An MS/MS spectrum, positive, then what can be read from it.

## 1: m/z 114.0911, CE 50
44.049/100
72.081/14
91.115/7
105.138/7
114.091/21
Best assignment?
Composition C6H12NO+; not identified further. (p = 0.92). Retention 15.3 min.
Annotated peaks: 44.049 C2H6N+; 72.081 C4H10N+; 114.091 precursor

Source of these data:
Instrument: Thermo Orbitrap Exploris 240
Run type: pooled QC
This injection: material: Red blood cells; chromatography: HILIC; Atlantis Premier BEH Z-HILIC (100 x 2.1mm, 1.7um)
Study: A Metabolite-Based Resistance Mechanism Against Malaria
